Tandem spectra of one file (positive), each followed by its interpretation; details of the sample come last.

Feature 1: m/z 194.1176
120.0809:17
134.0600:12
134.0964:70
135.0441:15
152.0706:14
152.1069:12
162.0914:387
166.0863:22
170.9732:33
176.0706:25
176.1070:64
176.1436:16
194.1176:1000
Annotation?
Likely formula C11H15NO2 ([M+H]+, ion C11H16NO2+). Estimated probability 0.87. Observed at 146 s.
Peak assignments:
  120.0809: C8H10N+ (loss of C3H6O2)
  134.0964: C9H12N+ (loss of C2H4O2)
  162.0914: C10H12NO+ (loss of CH4O)
  166.0863: C9H12NO2+ (loss of C2H4)
  176.1070: C11H14NO+ (loss of H2O)
  194.1176: C11H16NO2+ precursor

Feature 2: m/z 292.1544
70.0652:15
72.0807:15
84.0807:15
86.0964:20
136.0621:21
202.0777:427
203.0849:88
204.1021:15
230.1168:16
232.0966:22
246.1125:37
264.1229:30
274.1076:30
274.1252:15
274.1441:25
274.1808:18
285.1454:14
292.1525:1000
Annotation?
No confident match or formula. Observed at 148 s.

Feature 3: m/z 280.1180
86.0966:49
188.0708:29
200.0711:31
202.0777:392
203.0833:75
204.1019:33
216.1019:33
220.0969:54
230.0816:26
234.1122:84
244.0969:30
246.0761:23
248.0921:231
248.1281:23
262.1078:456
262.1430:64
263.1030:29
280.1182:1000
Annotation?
The ion is C14H18NO5+. Estimated probability 0.99. Observed at 148 s.
Peak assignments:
  86.0966: C5H12N+
  188.0708: C11H10NO2+ (loss of C3H8O3)
  200.0711: C12H10NO2+ (loss of C2H8O3)
  204.1019: C12H14NO2+ (loss of C2H4O3)
  216.1019: C13H14NO2+ (loss of CH2O2 + H2O)
  220.0969: C12H14NO3+ (loss of C2H4O2)
  230.0816: C13H12NO3+ (loss of CH6O2)
  234.1122: C13H16NO3+ (loss of CH2O2)
  244.0969: C14H14NO3+ (loss of 2 H2O)
  246.0761: C13H12NO4+ (loss of CH6O)
  248.0921: C13H14NO4+ (loss of CH4O)
  262.1078: C14H16NO4+ (loss of H2O)
  280.1182: C14H18NO5+ precursor

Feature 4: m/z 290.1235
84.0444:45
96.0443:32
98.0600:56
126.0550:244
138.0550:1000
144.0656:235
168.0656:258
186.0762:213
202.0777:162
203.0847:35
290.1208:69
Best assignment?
The ion is C12H20NO7+. Likely class: Organooxygen compounds. Estimated probability 1.00. Observed at 150 s.
Peak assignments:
  84.0444: C4H6NO+
  98.0600: C5H8NO+
  126.0550: C6H8NO2+
  138.0550: C7H8NO2+
  144.0656: C6H10NO3+
  168.0656: C8H10NO3+
  186.0762: C8H12NO4+
  290.1208: C12H20NO7+ precursor

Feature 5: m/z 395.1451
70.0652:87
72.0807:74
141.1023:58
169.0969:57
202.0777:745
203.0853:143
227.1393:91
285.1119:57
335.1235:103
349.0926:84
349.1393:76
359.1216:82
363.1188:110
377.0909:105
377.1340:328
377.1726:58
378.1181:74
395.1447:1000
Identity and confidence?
Level 4: C18H22N2O8 | [M+H]+. Observed at 152 s.
Peak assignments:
  70.0652: C4H8N+
  72.0807: C4H10N+
  141.1023: C7H13N2O+
  169.0969: C8H13N2O2+
  227.1393: C11H19N2O3+
  285.1119: C17H17O4+
  335.1235: C16H19N2O6+ (loss of C2H4O2)
  349.0926: C17H17O8+ (loss of CH6N2)
  349.1393: C17H21N2O6+ (loss of CH2O2)
  363.1188: C17H19N2O7+ (loss of CH4O)
  377.1340: C18H21N2O7+ (loss of H2O)
  378.1181: C18H20NO8+ (loss of NH3)
  395.1447: C18H23N2O8+ precursor

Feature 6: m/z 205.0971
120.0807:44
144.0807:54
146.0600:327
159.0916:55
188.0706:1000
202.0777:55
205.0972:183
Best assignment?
[M+H]+, C11H12N2O2, NC(Cc1c[nH]c2ccccc12)C(=O)O, Tryptophan [level 2] The isomer O=C(O)CNCc1c[nH]c2ccccc12 fits about as well. Class: Indoles and derivatives. Observed at 153 s.
Peak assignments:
  144.0807: C10H10N+ (loss of CH3NO2)
  146.0600: C9H8NO+ (loss of C2H5NO)
  159.0916: C10H11N2+ (loss of CH2O2)
  188.0706: C11H10NO2+ (loss of NH3)
  205.0972: C11H13N2O2+ precursor

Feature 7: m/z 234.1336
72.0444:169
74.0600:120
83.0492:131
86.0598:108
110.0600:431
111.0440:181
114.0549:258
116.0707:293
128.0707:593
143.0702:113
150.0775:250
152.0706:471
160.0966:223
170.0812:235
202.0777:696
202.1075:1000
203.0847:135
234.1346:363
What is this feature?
Likely formula C10H19NO5 ([M+H]+, ion C10H20NO5+). Likely class: Organooxygen compounds. Estimated probability 0.94. Observed at 153 s.
Peak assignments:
  72.0444: C3H6NO+
  74.0600: C3H8NO+
  83.0492: C5H7O+
  86.0598: C4H8NO+
  110.0600: C6H8NO+
  111.0440: C6H7O2+
  114.0549: C5H8NO2+
  116.0707: C5H10NO2+
  128.0707: C6H10NO2+
  143.0702: C7H11O3+ (loss of C3H9NO2)
  152.0706: C8H10NO2+ (loss of C2H10O3)
  160.0966: C7H14NO3+ (loss of C3H6O2)
  170.0812: C8H12NO3+ (loss of C2H8O2)
  202.1075: C9H16NO4+ (loss of CH4O)
  234.1346: C10H20NO5+ precursor

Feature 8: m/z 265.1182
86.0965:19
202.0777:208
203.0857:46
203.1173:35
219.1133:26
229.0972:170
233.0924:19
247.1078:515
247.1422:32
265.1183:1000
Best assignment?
The ion is C13H17N2O4+. Estimated probability 1.00. Observed at 153 s.
Peak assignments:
  203.1173: C12H15N2O+ (loss of CH2O3)
  219.1133: C12H15N2O2+ (loss of CH2O2)
  229.0972: C13H13N2O2+ (loss of 2 H2O)
  247.1078: C13H15N2O3+ (loss of H2O)
  265.1183: C13H17N2O4+ precursor

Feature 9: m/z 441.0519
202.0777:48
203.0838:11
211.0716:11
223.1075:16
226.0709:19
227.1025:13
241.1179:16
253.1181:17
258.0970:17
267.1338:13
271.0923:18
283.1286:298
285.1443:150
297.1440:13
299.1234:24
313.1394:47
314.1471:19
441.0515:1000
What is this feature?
Not annotated. Observed at 155 s.

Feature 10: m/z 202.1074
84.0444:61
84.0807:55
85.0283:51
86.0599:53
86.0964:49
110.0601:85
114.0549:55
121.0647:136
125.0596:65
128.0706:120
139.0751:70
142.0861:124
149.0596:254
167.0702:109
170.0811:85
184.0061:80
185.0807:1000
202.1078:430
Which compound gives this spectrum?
The ion is C9H16NO4+. May be an in-source fragment. Estimated probability 0.97. Observed at 155 s.
Peak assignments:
  84.0444: C4H6NO+
  84.0807: C5H10N+
  85.0283: C4H5O2+
  86.0599: C4H8NO+
  86.0964: C5H12N+
  110.0601: C6H8NO+ (loss of C3H8O3)
  114.0549: C5H8NO2+ (loss of C4H8O2)
  121.0647: C8H9O+ (loss of CH7NO3)
  125.0596: C7H9O2+ (loss of C2H7NO2)
  128.0706: C6H10NO2+ (loss of C3H6O2)
  139.0751: C8H11O2+ (loss of CH5NO2)
  142.0861: C7H12NO2+ (loss of C2H4O2)
  149.0596: C9H9O2+ (loss of 2 H2O + NH3)
  167.0702: C9H11O3+ (loss of H2O + NH3)
  170.0811: C8H12NO3+ (loss of CH4O)
  185.0807: C9H13O4+ (loss of NH3)
  202.1078: C9H16NO4+ precursor

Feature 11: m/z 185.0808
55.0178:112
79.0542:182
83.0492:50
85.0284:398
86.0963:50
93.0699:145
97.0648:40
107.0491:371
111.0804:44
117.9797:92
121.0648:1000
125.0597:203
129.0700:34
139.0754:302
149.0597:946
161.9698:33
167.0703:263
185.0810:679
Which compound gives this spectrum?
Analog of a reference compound (CC=CC(CC(=O)O)CC(=O)O); mass difference +12.0000, +C. 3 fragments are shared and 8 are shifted. That gives C9H12O4 ([M+H]+). The scaffold is a hypothesis. Co-elutes with scan 10, which gives this ion as a fragment: possibly formed in the source. Observed at 156 s.
Peak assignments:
  79.0542: C6H7+
  85.0284: C4H5O2+
  93.0699: C7H9+ (loss of C2H4O4)
  97.0648: C6H9O+ (loss of C3H4O3)
  107.0491: C7H7O+ (loss of C2H6O3)
  121.0648: C8H9O+ (loss of CH2O2 + H2O)
  125.0597: C7H9O2+ (loss of C2H4O2)
  139.0754: C8H11O2+ (loss of CH2O2)
  149.0597: C9H9O2+ (loss of 2 H2O)
  167.0703: C9H11O3+ (loss of H2O)
  185.0810: C9H13O4+ precursor

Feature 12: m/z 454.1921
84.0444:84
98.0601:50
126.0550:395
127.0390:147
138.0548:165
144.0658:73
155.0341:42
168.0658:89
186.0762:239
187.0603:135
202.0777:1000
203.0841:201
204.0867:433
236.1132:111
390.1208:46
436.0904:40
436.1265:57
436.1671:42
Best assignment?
Likely formula C18H31NO12 ([M+H]+, ion C18H32NO12+). Likely class: Organooxygen compounds. Estimated probability 0.95. Observed at 157 s.
Peak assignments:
  84.0444: C4H6NO+
  98.0601: C5H8NO+
  126.0550: C6H8NO2+
  127.0390: C6H7O3+
  138.0548: C7H8NO2+
  144.0658: C6H10NO3+
  155.0341: C7H7O4+
  168.0658: C8H10NO3+
  186.0762: C8H12NO4+
  187.0603: C8H11O5+
  204.0867: C8H14NO5+
  236.1132: C9H18NO6+

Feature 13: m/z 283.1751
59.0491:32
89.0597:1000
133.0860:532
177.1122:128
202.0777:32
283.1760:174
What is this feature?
[M+H]+ of Hexaethylene glycol (C12H26O7); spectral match. OCCOCCOCCOCCOCCOCCO. Observed at 159 s.
Peak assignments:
  89.0597: C4H9O2+ from *CCOCCO
  133.0860: C6H13O3+ from *CCOCCOCCO
  177.1122: C8H17O4+ from *CCOCCOCCOCCO
  283.1760: C12H27O7+ precursor

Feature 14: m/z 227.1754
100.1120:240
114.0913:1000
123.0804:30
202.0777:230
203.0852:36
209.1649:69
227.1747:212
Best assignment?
The ion is C12H23N2O2+. Estimated probability 0.99. Observed at 160 s.
Peak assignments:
  100.1120: C6H14N+
  114.0913: C6H12NO+
  209.1649: C12H21N2O+ (loss of H2O)
  227.1747: C12H23N2O2+ precursor

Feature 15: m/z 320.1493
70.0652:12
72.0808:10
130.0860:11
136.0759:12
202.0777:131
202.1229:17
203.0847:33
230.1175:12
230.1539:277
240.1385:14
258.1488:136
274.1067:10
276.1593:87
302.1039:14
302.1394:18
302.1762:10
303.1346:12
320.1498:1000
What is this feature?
The ion is C17H22NO5+. Estimated probability 0.98. Observed at 160 s.
Peak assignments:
  70.0652: C4H8N+
  136.0759: C8H10NO+
  202.1229: C13H16NO+
  230.1175: C14H16NO2+ (loss of C3H6O3)
  230.1539: C15H20NO+ (loss of C2H2O4)
  240.1385: C16H18NO+ (loss of CH4O4)
  258.1488: C16H20NO2+ (loss of CH2O3)
  276.1593: C16H22NO3+ (loss of CO2)
  302.1394: C17H20NO4+ (loss of H2O)
  320.1498: C17H22NO5+ precursor

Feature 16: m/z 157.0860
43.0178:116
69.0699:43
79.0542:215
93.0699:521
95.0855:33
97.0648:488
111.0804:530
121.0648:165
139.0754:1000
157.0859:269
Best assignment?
The ion is C8H13O3+. Estimated probability 1.00. Observed at 161 s.
Peak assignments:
  43.0178: C2H3O+
  69.0699: C5H9+ (loss of C3H4O3)
  79.0542: C6H7+ (loss of C2H6O3)
  93.0699: C7H9+ (loss of CH2O2 + H2O)
  97.0648: C6H9O+ (loss of C2H4O2)
  111.0804: C7H11O+ (loss of CH2O2)
  121.0648: C8H9O+ (loss of 2 H2O)
  139.0754: C8H11O2+ (loss of H2O)
  157.0859: C8H13O3+ precursor

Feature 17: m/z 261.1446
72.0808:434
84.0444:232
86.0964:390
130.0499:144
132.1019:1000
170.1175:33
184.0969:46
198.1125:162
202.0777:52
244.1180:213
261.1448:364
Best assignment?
[M+H]+, C11H20N2O5, CC(C)CC(NC(=O)CCC(N)C(=O)O)C(=O)O, gamma-Glutamylleucine [level 2] A positional isomer or stereoisomer could give the same spectrum. Class: Organic acids and derivatives / Carboxylic acids and derivatives. Observed at 161 s.
Peak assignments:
  84.0444: C4H6NO+
  86.0964: C5H12N+
  130.0499: C5H8NO3+
  132.1019: C6H14NO2+
  170.1175: C9H16NO2+ (loss of C2H5NO3)
  198.1125: C10H16NO3+ (loss of CH5NO2)
  244.1180: C11H18NO5+ (loss of NH3)
  261.1448: C11H21N2O5+ precursor

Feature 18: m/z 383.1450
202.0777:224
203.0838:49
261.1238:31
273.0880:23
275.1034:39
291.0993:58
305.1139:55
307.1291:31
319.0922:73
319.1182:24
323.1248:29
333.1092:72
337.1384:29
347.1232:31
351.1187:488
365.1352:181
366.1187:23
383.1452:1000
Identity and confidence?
Likely formula C17H22N2O8 ([M+H]+, ion C17H23N2O8+). Estimated probability 0.71. Observed at 162 s.
Peak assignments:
  261.1238: C14H17N2O3+
  275.1034: C14H15N2O4+
  305.1139: C15H17N2O5+ (loss of C2H6O3)
  307.1291: C15H19N2O5+ (loss of C2H4O3)
  319.0922: C15H15N2O6+ (loss of C2H8O2)
  347.1232: C17H19N2O6+ (loss of 2 H2O)
  351.1187: C16H19N2O7+ (loss of CH4O)
  365.1352: C17H21N2O7+ (loss of H2O)
  366.1187: C17H20NO8+ (loss of NH3)
  383.1452: C17H23N2O8+ precursor

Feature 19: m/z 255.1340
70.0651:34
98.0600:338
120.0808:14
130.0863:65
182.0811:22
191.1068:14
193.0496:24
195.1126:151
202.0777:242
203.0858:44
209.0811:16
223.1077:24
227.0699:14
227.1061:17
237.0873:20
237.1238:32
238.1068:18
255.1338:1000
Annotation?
The ion is C12H19N2O4+. Estimated probability 0.99. Observed at 163 s.
Peak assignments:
  70.0651: C4H8N+
  98.0600: C5H8NO+
  120.0808: C8H10N+
  130.0863: C6H12NO2+
  182.0811: C9H12NO3+ (loss of C3H7NO)
  195.1126: C10H15N2O2+ (loss of C2H4O2)
  209.0811: C11H13O4+ (loss of CH6N2)
  223.1077: C11H15N2O3+ (loss of CH4O)
  237.1238: C12H17N2O3+ (loss of H2O)
  238.1068: C12H16NO4+ (loss of NH3)
  255.1338: C12H19N2O4+ precursor

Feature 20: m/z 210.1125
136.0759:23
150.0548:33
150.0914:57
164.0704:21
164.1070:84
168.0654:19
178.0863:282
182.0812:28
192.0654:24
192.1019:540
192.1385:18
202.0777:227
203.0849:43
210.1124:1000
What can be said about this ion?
Likely formula C11H15NO3 ([M+H]+, ion C11H16NO3+). Estimated probability 0.91. Observed at 164 s.
Peak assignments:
  136.0759: C8H10NO+ (loss of C3H6O2)
  150.0548: C8H8NO2+ (loss of C3H8O)
  150.0914: C9H12NO+ (loss of C2H4O2)
  164.1070: C10H14NO+ (loss of CH2O2)
  178.0863: C10H12NO2+ (loss of CH4O)
  182.0812: C9H12NO3+ (loss of C2H4)
  192.1019: C11H14NO2+ (loss of H2O)
  210.1124: C11H16NO3+ precursor

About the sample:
Listed for the study as a whole: Synechococcus, environmental samples
MS platform: Orbitrap Exploris 480
Study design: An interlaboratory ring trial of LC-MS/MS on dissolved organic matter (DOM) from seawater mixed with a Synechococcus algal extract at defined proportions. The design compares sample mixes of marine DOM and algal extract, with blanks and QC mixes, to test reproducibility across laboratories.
Preparation in this study: Seawater DOM extracted by PPL SPE, mixed with Synechococcus methanol extract, redissolved in 50% methanol. Hypersil Gold C18 column, water/acetonitrile with 0.1% formic acid gradient, Orbitrap Exploris 480, HESI positive mode, MS2 DDA.
Run details: method: Pos mode, MS2, Orbitrap Exploris 480, C18; material: DOM extract with medium algal extract (15 ug)
Study: DOM Interlab Ring Trial LCMS - Lab 26
MassIVE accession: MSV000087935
